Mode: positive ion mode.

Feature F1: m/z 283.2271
81.070;26 (C6H9+)
85.101;48 (C6H13+)
95.086;26 (C7H11+)
113.096;60 (C7H13O+)
121.101;28 (C9H13+)
125.096;44 (C8H13O+)
141.127;30 (C9H17O+)
155.107;100 (C9H15O2+)
223.205;28 (C15H27O+ (C2H4O2 lost))
251.201;58 (C16H27O2+ (CH4O lost))
Which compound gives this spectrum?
Composition C17H31O3+; not identified further. Confidence 1.00. Observed at 5.9 min.

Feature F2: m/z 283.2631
81.070;53 (C6H9+)
83.086;36 (C6H11+)
95.086;100 (C7H11+)
107.085;29 (C8H11+)
109.101;85 (C8H13+)
121.101;46 (C9H13+)
123.117;44 (C9H15+)
135.117;35 (C10H15+)
247.243;47 (C18H31+ (2 H2O lost))
283.263;81 (C18H35O2+ (precursor))
Best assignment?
C18H35O2+; most likely C18H34O2 as [M+H]+. No structure assigned. Confidence 0.88. Observed at 6.2 min.

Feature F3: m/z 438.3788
85.101;27 (C6H13+)
89.060;100
99.117;3
133.086;64
140.068;5
151.097;5 (C6H15O4+)
177.112;14
195.123;4 (C8H19O5+)
239.149;41 (C10H23O6+)
421.352;30 (C23H49O6+ (NH3 lost))
Identity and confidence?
C23H52NO6+; most likely C23H48O6 as [M+NH4]+. No structure assigned. Confidence 0.99. Observed at 6.0 min.
Chance of each structure for C23H48O6 [M+NH4]+: 2-[2-[2-[2-(2-tridecoxyethoxy)ethoxy]ethoxy]ethoxy]ethanol, CCCCCCCCCCCCCOCCOCCOCCOCCOCCO 0.30 | other 0.70

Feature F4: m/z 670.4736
75.044;41 (C3H7O2+)
85.101;41 (C6H13+)
97.028;100 (C5H5O2+)
115.039;42 (C5H7O3+)
153.055;63 (C8H9O3+)
171.065;23 (C8H11O4+)
189.076;27 (C8H13O5+)
191.091;30 (C8H15O5+)
225.097;21 (C8H17O7+)
491.395;54 (C27H55O7+)
Best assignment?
C33H68NO12+; most likely C33H64O12 as [M+NH4]+. No structure assigned. Confidence 0.93. Observed at 5.8 min.

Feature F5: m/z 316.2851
81.070;38 (C6H9+)
83.086;33 (C6H11+)
95.085;23 (C7H11+)
97.101;37 (C7H13+)
111.117;20 (C8H15+)
123.117;23 (C9H15+)
141.127;47 (C9H17O+)
245.227;30 (C18H29+ (H9NO3 lost))
263.237;28 (C18H31O+ (2 H2O + NH3 lost))
299.258;100 (C18H35O3+ (NH3 lost))
What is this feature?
Composition C18H38NO3+; not identified further. Confidence 1.00. Observed at 5.9 min.

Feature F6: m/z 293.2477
81.070;100 (C6H9+)
95.086;88 (C7H11+)
109.101;54 (C8H13+)
121.101;15 (C9H13+)
123.117;52 (C9H15+)
137.132;17 (C10H17+)
147.117;11 (C11H15+)
243.212;20 (C18H27+ (CH6O2 lost))
261.221;15 (C18H29O+ (CH4O lost))
293.248;47 (C19H33O2+ (precursor))
Annotation?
Composition C19H33O2+; not identified further. Confidence 1.00. Observed at 5.9 min.

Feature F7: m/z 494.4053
75.044;44 (C3H7O2+)
85.101;27 (C6H13+)
87.044;16 (C4H7O2+)
97.029;100 (C5H5O2+)
115.039;30 (C5H7O3+)
153.055;42 (C8H9O3+)
171.065;18 (C8H11O4+)
189.076;14 (C8H13O5+)
191.091;25 (C8H15O5+)
477.378;15 (C26H53O7+ (NH3 lost))
Annotation?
C26H56NO7+; most likely C26H52O7 as [M+NH4]+. No structure assigned. Confidence 1.00. Observed at 6.5 min.
Chance of each structure for C26H52O7 [M+NH4]+: CCCCCCCCCCCCCCCCCCOCC(O)COC1C(O)C(O)C(O)C1O (in silico) 0.11 | CC(C)CCCCCCCCCCCCCCCOCC(O)COC1C(O)C(O)C(O)C1O (in silico) 0.03 | other 0.86

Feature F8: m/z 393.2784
81.070;44 (C6H9+)
93.070;69 (C7H9+)
95.049;48 (C6H7O+)
95.086;57 (C7H11+)
105.070;90 (C8H9+)
107.086;49 (C8H11+)
119.086;100 (C9H11+)
145.101;84 (C11H13+)
147.117;46 (C11H15+)
157.101;77 (C12H13+)
What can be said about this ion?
C27H37O2+; most likely C27H36O2 as [M+H]+. No structure assigned. Confidence 0.75. Observed at 6.4 min.
Chance of each structure for C27H36O2 [M+H]+: 3-hydroxy-10'-apo-alpha-carotenal, CC(C=CC=O)=CC=CC=C(C)C=CC=C(C)C=CC1C(C)=CC(O)CC1(C)C 0.37 | other 0.63

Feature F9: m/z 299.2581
81.070;61 (C6H9+)
83.086;92 (C6H11+)
85.101;80 (C6H13+)
95.086;94 (C7H11+)
97.101;99 (C7H13+)
109.101;47 (C8H13+)
111.117;49 (C8H15+)
113.096;100 (C7H13O+)
245.226;37 (C18H29+ (3 H2O lost))
299.258;92 (C18H35O3+ (precursor))
What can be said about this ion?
Composition C18H35O3+; not identified further. Confidence 1.00. Observed at 5.9 min.

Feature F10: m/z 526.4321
85.101;21 (C6H13+)
89.060;100
99.117;5 (C7H15+)
127.148;7 (C9H19+)
133.086;70
177.112;22
221.139;5
315.290;6
327.203;19
509.406;18 (C27H57O8+ (NH3 lost))
Annotation?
C27H60NO8+; most likely C27H56O8 as [M+NH4]+. No structure assigned. Class: Organooxygen compounds. Confidence 0.96. Observed at 5.9 min.
Chance of each structure for C27H56O8 [M+NH4]+: CCCCCCCCCCCCCOCCOCCOCCOCCOCCOCCOCCO 0.19 | CCCCCCCCCCCC(C)OCCOCCOCCOCCOCCOCCOCCO (in silico) 0.10 | other 0.71

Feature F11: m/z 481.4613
81.070;86 (C6H9+)
83.086;38 (C6H11+)
95.086;100 (C7H11+)
97.028;29 (C5H5O2+)
97.101;38 (C7H13+)
109.101;67 (C8H13+)
121.101;19 (C9H13+)
123.117;28 (C9H15+)
135.117;17 (C10H15+)
445.442;18 (C31H57O+ (2 H2O lost))
What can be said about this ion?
Composition C31H61O3+; not identified further. Confidence 0.99. Observed at 5.8 min.
Chance of each structure: 19,27-dimethyl-28-oxononacosanoic acid, CC(=O)C(C)CCCCCCCC(C)CCCCCCCCCCCCCCCCCC(=O)O as [M+H]+ 0.06 | cyclohentriacontane-1,1,2,2-tetrol, OC1(O)CCCCCCCCCCCCCCCCCCCCCCCCCCCCCC1(O)O as [M+H-H2O]+ 0.04 | other 0.90

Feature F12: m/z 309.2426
79.054;14 (C6H7+)
81.070;22 (C6H9+)
93.070;27 (C7H9+)
95.086;17 (C7H11+)
99.080;32 (C6H11O+)
107.086;19 (C8H11+)
121.101;23 (C9H13+)
135.117;34 (C10H15+)
179.143;100 (C12H19O+)
277.216;41 (C18H29O2+ (CH4O lost))
Which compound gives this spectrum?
Composition C19H33O3+; not identified further. Class: Fatty Acyls. Possibly formed in the source. Confidence 1.00. Observed at 6.4 min.

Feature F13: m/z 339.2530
81.070;12 (C6H9+)
95.086;13 (C7H11+)
99.080;21 (C6H11O+)
109.065;14 (C7H9O+)
165.128;76 (C11H17O+)
181.159;20 (C12H21O+)
261.221;29 (C18H29O+ (C2H6O3 lost))
289.216;100 (C19H29O2+ (CH6O2 lost))
307.226;27 (C19H31O3+ (CH4O lost))
321.243;90 (C20H33O3+ (H2O lost))
Best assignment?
C20H35O4+; most likely C20H34O4 as [M+H]+. No structure assigned. Confidence 0.99. Observed at 5.8 min.

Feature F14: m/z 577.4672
81.070;54
83.086;62
95.086;62 (C7H11+)
97.101;100 (C7H13+)
109.101;45 (C8H13+)
111.117;57 (C8H15+)
123.117;29 (C9H15+)
125.132;23 (C9H17+)
361.383;17
379.394;60 (C26H51O+)
What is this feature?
C32H64O8, [M+H]+: C(CCCCCCCCCCCCCCCCCCC(C)O)CCC(O)CCOC1OC(CO)C(O)C(O)C1O or an isomer (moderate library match). Chain, branch and double-bond positions are not determined. Observed at 6.1 min.

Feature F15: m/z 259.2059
85.065;20 (C5H9O+)
119.086;44 (C9H11+)
133.101;26 (C10H13+)
135.080;19 (C9H11O+)
145.101;22 (C11H13+)
159.117;28 (C12H15+)
161.132;31 (C12H17+ (C6H10O lost))
175.148;100 (C13H19+ (C5H8O lost))
201.164;25 (C15H21+ (C3H6O lost))
259.206;42 (C18H27O+ (precursor))
Which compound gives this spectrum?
Composition C18H27O+; not identified further. Class: Prenol lipids. Confidence 1.00. Observed at 6.5 min.

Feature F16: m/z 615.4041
105.070;50 (C8H9+)
107.086;75 (C8H11+)
119.086;100 (C9H11+)
133.101;63 (C10H13+)
145.101;81 (C11H13+)
147.117;88 (C11H15+)
157.101;60 (C12H13+)
159.117;64 (C12H15+)
171.117;63 (C13H15+)
173.133;55 (C13H17+)
What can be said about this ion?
Composition C40H55O5+; not identified further. Confidence 0.98. Observed at 6.4 min.

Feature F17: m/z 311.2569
81.070;31 (C6H9+)
93.070;8 (C7H9+)
95.086;38 (C7H11+)
107.086;8 (C8H11+)
109.101;27 (C8H13+)
121.101;9 (C9H13+)
123.117;12 (C9H15+)
173.132;8
293.248;7 (C19H33O2+ (H2O lost))
311.256;100 (C19H35O3+ (precursor))
Identity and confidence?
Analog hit: FA 20:2 | [M+H]+ | delta +1.9793 | +O -CH2. (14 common, 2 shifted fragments) Formula C19H34O3, [M+H]+. The formula is firmer than the structure. Observed at 6.0 min.

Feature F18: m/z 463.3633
75.044;29 (C3H7O2+)
85.101;36 (C6H13+)
87.044;17 (C4H7O2+)
95.086;11 (C7H11+)
97.028;100 (C5H5O2+)
97.101;9 (C7H13+)
115.039;32 (C5H7O3+)
153.055;38 (C8H9O3+)
171.065;12 (C8H11O4+)
191.091;14 (C8H15O5+)
Annotation?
Composition C25H51O7+; not identified further. Confidence 0.99. Observed at 5.8 min.

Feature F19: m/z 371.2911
109.101;8 (C8H13+)
119.086;7 (C9H11+)
136.112;51 (C9H14N+)
137.096;18 (C9H13O+)
155.107;36 (C9H15O2+)
164.107;31 (C10H14NO+)
182.118;97 (C10H16NO2+)
200.128;100 (C10H18NO3+)
242.139;10 (C12H20NO4+)
312.254;13 (C18H34NO3+ (C2H5NO lost))
Annotation?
Composition C20H39N2O4+; not identified further. Confidence 1.00. Observed at 6.1 min.

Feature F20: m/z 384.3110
81.070;7 (C6H9+)
99.080;13 (C6H11O+)
165.127;30 (C11H17O+)
177.128;7 (C12H17O+)
181.159;9 (C12H21O+)
261.220;15
289.216;88 (C19H29O2+ (C3H13NO2 lost))
307.227;16 (C19H31O3+ (C3H11NO lost))
321.243;100 (C20H33O3+ (C2H9NO lost))
343.222;9
What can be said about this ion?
C22H42NO4+; most likely C22H38O4 as [M+NH4]+. No structure assigned. Confidence 0.96. Observed at 5.9 min.

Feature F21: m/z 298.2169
144.081;66 (C10H10N+)
160.133;25
162.091;100 (C10H12NO+)
174.091;67 (C11H12NO+)
198.127;17 (C14H16N+)
212.143;17 (C15H18N+ (C5H10O lost))
229.146;11 (C15H19NO+•)
230.154;96 (C15H20NO+ (C5H8 lost))
242.154;31 (C16H20NO+ (C4H8 lost))
298.216;58 (C20H28NO+ (precursor))
Annotation?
C20H28NO+; most likely C20H27NO as [M+H]+. No structure assigned. Confidence 0.86. Observed at 6.5 min.

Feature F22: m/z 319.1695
91.054;29 (C7H7+)
105.034;18 (C7H5O+)
105.070;21 (C8H9+)
129.070;11 (C10H9+)
157.065;14 (C11H9O+)
185.060;21 (C12H9O2+)
195.117;14 (C15H15+)
213.127;24 (C15H17O+)
241.122;100 (C16H17O2+ (C6H6 lost))
319.169;83 (C22H23O2+ (precursor))
What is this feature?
C22H23O2+; most likely C22H22O2 as [M+H]+. No structure assigned. Confidence 0.97. Observed at 6.2 min.
Chance of each structure for C22H22O2 [M+H]+: Deoxyenhygrolide B, CC(C)CC1=C(Cc2ccccc2)C(=O)OC1=Cc1ccccc1 0.22 | other 0.78

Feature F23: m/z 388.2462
121.101;3 (C9H13+)
134.097;2 (C9H12N+)
149.096;3 (C10H13O+)
167.107;3 (C10H15O2+)
176.107;3 (C11H14NO+)
194.118;11 (C11H16NO2+)
212.128;4 (C11H18NO3+)
276.122;9 (C13H19NNaO4+)
328.225;2 (C19H31NNaO2+ (C2H4O2 lost))
388.246;100 (C21H35NNaO4+ (precursor))
What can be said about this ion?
C21H35NNaO4+; most likely C21H35NO4 as [M+Na]+. No structure assigned. Another ion of the same compound would help confirm this. Confidence 0.92. Observed at 6.3 min.

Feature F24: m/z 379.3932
81.070;85 (C6H9+)
83.086;63 (C6H11+)
85.065;15 (C5H9O+)
85.101;18 (C6H13+)
95.086;100 (C7H11+)
97.101;77 (C7H13+)
109.101;57 (C8H13+)
111.117;37 (C8H15+)
123.117;31 (C9H15+)
379.394;52 (C26H51O+ (precursor))
Best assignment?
Composition C26H51O+; not identified further. Confidence 0.98. Observed at 6.1 min.

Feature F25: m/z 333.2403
85.101;6 (C6H13+)
89.060;19
118.854;2
142.899;3
151.096;11
333.240;100 (C19H34NaO3+ (precursor))
What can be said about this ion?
Composition C19H34NaO3+; not identified further. Another ion of the same compound would help confirm this. Confidence 0.98. Observed at 6.0 min.

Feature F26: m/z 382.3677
79.054;8 (C6H7+)
81.070;17 (C6H9+)
93.070;8 (C7H9+)
95.086;18 (C7H11+)
107.086;7 (C8H11+)
109.101;6 (C8H13+)
121.101;11 (C9H13+)
346.346;7 (C24H44N+ (2 H2O lost))
364.357;100 (C24H46NO+ (H2O lost))
382.368;38 (C24H48NO2+ (precursor))
Best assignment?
C24H48NO2+; most likely C24H47NO2 as [M+H]+. No structure assigned. Class: Fatty Acyls. Confidence 0.85. Observed at 5.8 min.

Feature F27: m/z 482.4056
85.101;22 (C6H13+)
89.060;100
133.086;62
177.112;20
195.124;3
271.263;5
283.175;24 (C12H27O7+)
315.291;3
395.314;3
465.379;20 (C25H53O7+ (NH3 lost))
Identity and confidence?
C25H56NO7+; most likely C25H52O7 as [M+NH4]+. No structure assigned. Class: Organooxygen compounds. Confidence 0.99. Observed at 6.0 min.
Chance of each structure for C25H52O7 [M+NH4]+: CCCCCCCCCCCCCOCCOCCOCCOCCOCCOCCO 0.30 | CC(C)CCCCCCCCCCOCCOCCOCCOCCOCCOCCO 0.09 | other 0.61

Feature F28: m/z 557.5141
81.070;100 (C6H9+)
83.086;30 (C6H11+)
93.070;34 (C7H9+)
95.086;94 (C7H11+)
109.101;63 (C8H13+)
121.101;48 (C9H13+)
135.117;65 (C10H15+)
149.132;39 (C11H17+)
485.471;45 (C34H61O+ (H8O4 lost))
503.482;66 (C34H63O2+ (3 H2O lost))
What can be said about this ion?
C34H69O5+; most likely C34H68O5 as [M+H]+. No structure assigned. Confidence 0.97. Observed at 6.0 min.
Chance of each structure for C34H68O5 [M+H]+: 2-[2,2,3,3-tetrakis(2-hydroxyethyl)cyclotetracosyl]ethanol, OCCC1CCCCCCCCCCCCCCCCCCCCCC(CCO)(CCO)C1(CCO)CCO 0.29 | cyclotetratriacontane-1,1,2,2,3-pentol, OC1CCCCCCCCCCCCCCCCCCCCCCCCCCCCCCCC(O)(O)C1(O)O 0.07 | [2,2,3,3-tetrakis(hydroxymethyl)cyclononacosyl]methanol, OCC1CCCCCCCCCCCCCCCCCCCCCCCCCCC(CO)(CO)C1(CO)CO 0.06 | other 0.58

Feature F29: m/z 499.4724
81.070;85 (C6H9+)
83.086;35 (C6H11+)
95.086;100 (C7H11+)
97.101;39 (C7H13+)
109.101;66 (C8H13+)
111.117;13 (C8H15+)
121.101;23 (C9H13+)
123.117;33 (C9H15+)
135.117;19 (C10H15+)
445.440;24 (C31H57O+ (3 H2O lost))
What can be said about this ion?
Composition C31H63O4+; not identified further. Confidence 1.00. Observed at 5.8 min.

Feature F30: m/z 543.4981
81.070;100 (C6H9+)
83.086;37 (C6H11+)
95.086;98 (C7H11+)
97.101;40 (C7H13+)
109.101;62 (C8H13+)
121.101;46 (C9H13+)
123.117;39 (C9H15+)
135.117;31 (C10H15+)
453.447;35 (C33H57+ (H10O5 lost))
471.456;45 (C33H59O+ (H8O4 lost))
What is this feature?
C33H67O5+; most likely C33H66O5 as [M+H]+. No structure assigned. Confidence 0.99. Observed at 6.5 min.
Chance of each structure for C33H66O5 [M+H]+: 2-[2,2,3,3-tetrakis(2-hydroxyethyl)cyclotricosyl]ethanol, OCCC1CCCCCCCCCCCCCCCCCCCCC(CCO)(CCO)C1(CCO)CCO 0.20 | cyclotritriacontane-1,1,2,2,3-pentol, OC1CCCCCCCCCCCCCCCCCCCCCCCCCCCCCCC(O)(O)C1(O)O 0.10 | [2,2,3,3-tetrakis(hydroxymethyl)cyclooctacosyl]methanol, OCC1CCCCCCCCCCCCCCCCCCCCCCCCCC(CO)(CO)C1(CO)CO 0.07 | other 0.63

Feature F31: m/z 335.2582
81.070;4 (C6H9+)
95.086;6 (C7H11+)
109.065;5 (C7H9O+)
121.101;4 (C9H13+)
123.080;23 (C8H11O+)
137.096;6 (C9H13O+)
179.143;42 (C12H19O+)
279.196;9 (C17H27O3+ (C4H8 lost))
303.232;9 (C20H31O2+ (CH4O lost))
335.258;100 (C21H35O3+ (precursor))
Best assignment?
Composition C21H35O3+; not identified further. Confidence 1.00. Observed at 6.2 min.

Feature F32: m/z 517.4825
81.070;84 (C6H9+)
83.086;33 (C6H11+)
95.086;100 (C7H11+)
97.101;39 (C7H13+)
109.101;67 (C8H13+)
111.117;18 (C8H15+)
121.101;24 (C9H13+)
123.117;36 (C9H15+)
135.117;21 (C10H15+)
445.440;27 (C31H57O+ (H8O4 lost))
What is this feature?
C31H65O5+; most likely C31H64O5 as [M+H]+. No structure assigned. Confidence 0.97. Observed at 5.8 min.

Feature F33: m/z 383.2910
121.101;18 (C9H13+)
134.096;10 (C9H12N+)
148.112;12 (C10H14N+)
149.096;14 (C10H13O+)
166.123;13 (C10H16NO+)
167.107;21 (C10H15O2+)
176.107;29 (C11H14NO+)
194.118;100 (C11H16NO2+)
212.128;67 (C11H18NO3+)
324.253;9 (C19H34NO3+ (C2H5NO lost))
Annotation?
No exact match. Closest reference: nadolol, CC(C)(C)NCC(O)COc1cccc2c1CC(O)C(O)C2 ([M+NH4]+ 327.2278), shifted by +56.0626 (+C4H8). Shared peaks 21, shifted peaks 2. That gives C21H35NO4 ([M+NH4]+). Observed at 6.3 min.

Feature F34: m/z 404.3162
95.086;50 (C7H11+)
107.086;33 (C8H11+)
109.101;39 (C8H13+)
121.101;28 (C9H13+)
149.133;40 (C11H17+)
163.148;43 (C12H19+)
191.179;29 (C14H23+)
358.310;55 (C24H40NO+ (CH2O2 lost))
362.307;40 (C23H40NO2+ (C2H2O lost))
404.316;100 (C25H42NO3+ (precursor))
What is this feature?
C25H42NO3+; most likely C25H41NO3 as [M+H]+. No structure assigned. Confidence 0.90. Observed at 6.5 min.

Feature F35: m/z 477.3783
75.044;32 (C3H7O2+)
85.101;34 (C6H13+)
87.044;20 (C4H7O2+)
93.055;9 (C3H9O3+)
97.028;100 (C5H5O2+)
115.039;27 (C5H7O3+)
153.055;40 (C8H9O3+)
171.065;12 (C8H11O4+)
189.077;9 (C8H13O5+)
191.091;12 (C8H15O5+)
Identity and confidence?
C26H53O7+; most likely C26H52O7 as [M+H]+. No structure assigned. Confidence 0.97. Observed at 6.5 min.
Chance of each structure for C26H52O7 [M+H]+: CCCCCCCCCCCCCCCCCCOCC(O)COC1C(O)C(O)C(O)C1O (in silico) 0.13 | CCCCCCCCCCCCCCCCCCOCC(CO)OC1OCC(O)C(O)C1O 0.04 | 2-(2-hydroxy-3-octadecoxypropoxy)oxane-3,4,5-triol, CCCCCCCCCCCCCCCCCCOCC(O)COC1OCC(O)C(O)C1O 0.03 | CC(C)CCCCCCCCCCCCCCCOCC(O)COC1C(O)C(O)C(O)C1O (in silico) 0.03 | other 0.77

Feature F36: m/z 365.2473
93.070;21 (C7H9+)
95.086;22 (C7H11+)
107.085;20 (C8H11+)
119.085;26 (C9H11+)
121.101;24 (C9H13+)
133.065;100 (C9H9O+)
147.117;23 (C11H15+)
157.101;28 (C12H13+)
161.096;34 (C11H13O+)
203.143;48 (C14H19O+)
Annotation?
C25H33O2+; most likely C25H32O2 as [M+H]+. No structure assigned. Class: Prenol lipids. Confidence 0.98. Observed at 6.5 min.
Chance of each structure for C25H32O2 [M+H]+: CC(C=O)=CC=CC=C(C)C=CC=C(C)C=CC1=C(C)C(=O)CCC1(C)C (in silico) 0.09 | CC(C=CC1=C(O)CCCC1(C)C)=CC=CC(C)=Cc1ccc(O)c(C)c1 0.04 | other 0.87

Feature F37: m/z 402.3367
81.070;6 (C6H9+)
95.086;7 (C7H11+)
105.070;87 (C8H9+)
109.065;5
109.102;5 (C8H13+)
122.096;100 (C8H12N+)
148.076;6 (C9H10NO+)
181.049;5
283.263;5
384.326;85 (C26H42NO+ (H2O lost))
Best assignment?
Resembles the [M+H]+ spectrum of 3-hydroxytetradecanoyl phenethylamine (CCCCCCCCCCCC(O)CC(=O)NCCc1ccccc1, m/z 348.2897); the precursor differs by +C4H6. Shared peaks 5, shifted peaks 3. So [M+H]+ of C26H43NO2. The scaffold is a hypothesis. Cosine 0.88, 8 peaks. Observed at 6.0 min.

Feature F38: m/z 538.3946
75.044;47 (C3H7O2+)
85.101;50 (C6H13+)
87.117;6 (C6H15+)
93.055;100 (C3H9O3+)
97.101;8 (C7H13+)
99.117;6 (C7H15+)
172.922;5
314.103;6
345.337;31 (C21H45O3+)
451.340;8
Which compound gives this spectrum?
C27H56NO9+; most likely C27H52O9 as [M+NH4]+. No structure assigned. Class: Organooxygen compounds. Confidence 0.98. Observed at 6.3 min.
Chance of each structure for C27H52O9 [M+NH4]+: CCCCCCCCCCCCCCCCCCOCC(O)COC1OC(C(=O)O)C(O)C(O)C1O (in silico) 0.14 | CCCCCCCCCCCCCCCCCCOCC(CO)OC1OC(C(=O)O)C(O)C(O)C1O (in silico) 0.03 | other 0.83

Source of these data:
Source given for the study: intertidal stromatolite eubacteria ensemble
Acquired on: Q Exactive
Preparation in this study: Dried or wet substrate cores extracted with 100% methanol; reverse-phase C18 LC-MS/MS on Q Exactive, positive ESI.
Material: stromatolite substrate core
Time: day 2
Core depth: top
Extract: methanol (100%)
Setting: Lower of pool
Method: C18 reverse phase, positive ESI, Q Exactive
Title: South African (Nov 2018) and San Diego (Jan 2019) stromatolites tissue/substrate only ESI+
